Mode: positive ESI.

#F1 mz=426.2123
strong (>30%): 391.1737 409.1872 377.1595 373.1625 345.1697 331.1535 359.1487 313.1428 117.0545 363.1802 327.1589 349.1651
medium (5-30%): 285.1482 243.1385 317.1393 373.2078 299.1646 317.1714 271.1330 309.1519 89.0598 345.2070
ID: C21H32NO8+; most likely C21H28O8 as [M+NH4]+. No structure assigned. Estimated probability 0.97. It comes off at 417 s.
Fragment ions: m/z 89.0598 C4H9O2+; m/z 117.0545 C5H9O3+; m/z 243.1385 C16H19O2+; m/z 285.1482 C18H21O3+; m/z 299.1646 C19H23O3+; m/z 313.1428 C19H21O4+; m/z 317.1393 C18H21O5+; m/z 327.1589 C20H23O4+; m/z 331.1535 C19H23O5+; m/z 345.1697 C20H25O5+; m/z 349.1651 C19H25O6+; m/z 359.1487 C20H23O6+; m/z 363.1802 C20H27O6+; m/z 377.1595 C20H25O7+; m/z 391.1737 C21H27O7+; m/z 409.1872 C21H29O8+

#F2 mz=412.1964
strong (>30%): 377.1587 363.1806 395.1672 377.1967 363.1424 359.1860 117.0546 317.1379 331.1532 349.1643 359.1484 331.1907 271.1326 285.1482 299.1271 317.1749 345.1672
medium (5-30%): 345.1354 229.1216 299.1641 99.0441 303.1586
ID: C20H30NO8+; most likely C20H26O8 as [M+NH4]+. No structure assigned. Estimated probability 0.97. It comes off at 417 s.
Fragment ions: m/z 99.0441 C5H7O2+; m/z 117.0546 C5H9O3+; m/z 229.1216 C15H17O2+; m/z 271.1326 C17H19O3+; m/z 285.1482 C18H21O3+; m/z 299.1271 C18H19O4+; m/z 299.1641 C19H23O3+; m/z 303.1586 C18H23O4+; m/z 317.1379 C18H21O5+; m/z 317.1749 C19H25O4+; m/z 331.1532 C19H23O5+; m/z 349.1643 C19H25O6+; m/z 359.1484 C20H23O6+; m/z 377.1587 C20H25O7+

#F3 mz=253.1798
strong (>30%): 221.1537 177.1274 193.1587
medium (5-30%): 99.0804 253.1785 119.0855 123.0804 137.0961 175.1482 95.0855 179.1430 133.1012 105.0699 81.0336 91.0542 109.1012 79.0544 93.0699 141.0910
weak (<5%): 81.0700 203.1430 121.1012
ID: The ion is C15H25O3+. Estimated probability 1.00. It comes off at 418 s.
Fragment ions: m/z 79.0544 C6H7+; m/z 81.0336 C5H5O+; m/z 81.0700 C6H9+; m/z 91.0542 C7H7+; m/z 93.0699 C7H9+; m/z 95.0855 C7H11+; m/z 99.0804 C6H11O+; m/z 105.0699 C8H9+; m/z 109.1012 C8H13+; m/z 119.0855 C9H11+; m/z 121.1012 C9H13+; m/z 123.0804 C8H11O+; m/z 133.1012 C10H13+; m/z 137.0961 C9H13O+; m/z 141.0910 C8H13O2+; m/z 175.1482 C13H19+; m/z 177.1274 C12H17O+; m/z 179.1430 C12H19O+; m/z 193.1587 C13H21O+; m/z 203.1430 C14H19O+; m/z 221.1537 C14H21O2+; m/z 253.1785 C15H25O3+ (precursor)

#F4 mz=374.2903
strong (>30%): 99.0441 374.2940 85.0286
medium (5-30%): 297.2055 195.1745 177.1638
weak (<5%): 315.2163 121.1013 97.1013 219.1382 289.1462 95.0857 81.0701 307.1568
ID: [M+H]+ of CAR 13:0;O, C20H39NO5 (rule-based lipid annotation). It comes off at 418 s.
Fragment ions: m/z 85.0286 C4H5O2+; m/z 99.0441 C5H7O2+; m/z 121.1013 C9H13+; m/z 177.1638 C13H21+; m/z 195.1745 C13H23O+; m/z 297.2055 C17H29O4+; m/z 315.2163 C17H31O5+; m/z 374.2940 C20H40NO5+ (precursor)

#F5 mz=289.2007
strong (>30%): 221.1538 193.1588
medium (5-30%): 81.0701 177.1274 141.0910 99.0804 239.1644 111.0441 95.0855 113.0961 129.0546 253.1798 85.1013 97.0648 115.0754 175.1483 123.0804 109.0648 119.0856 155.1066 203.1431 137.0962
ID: C15H29O5+; most likely C15H28O5 as [M+H]+. No structure assigned. Estimated probability 1.00. It comes off at 419 s.
Fragment ions: m/z 81.0701 C6H9+; m/z 85.1013 C6H13+; m/z 95.0855 C7H11+; m/z 97.0648 C6H9O+; m/z 99.0804 C6H11O+; m/z 109.0648 C7H9O+; m/z 111.0441 C6H7O2+; m/z 113.0961 C7H13O+; m/z 115.0754 C6H11O2+; m/z 119.0856 C9H11+; m/z 123.0804 C8H11O+; m/z 129.0546 C6H9O3+; m/z 137.0962 C9H13O+; m/z 141.0910 C8H13O2+; m/z 155.1066 C9H15O2+; m/z 175.1483 C13H19+; m/z 177.1274 C12H17O+; m/z 193.1588 C13H21O+; m/z 203.1431 C14H19O+; m/z 221.1538 C14H21O2+; m/z 239.1644 C14H23O3+; m/z 253.1798 C15H25O3+

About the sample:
Source given for the study: environmental samples
Instrument: Q Exactive
Sample: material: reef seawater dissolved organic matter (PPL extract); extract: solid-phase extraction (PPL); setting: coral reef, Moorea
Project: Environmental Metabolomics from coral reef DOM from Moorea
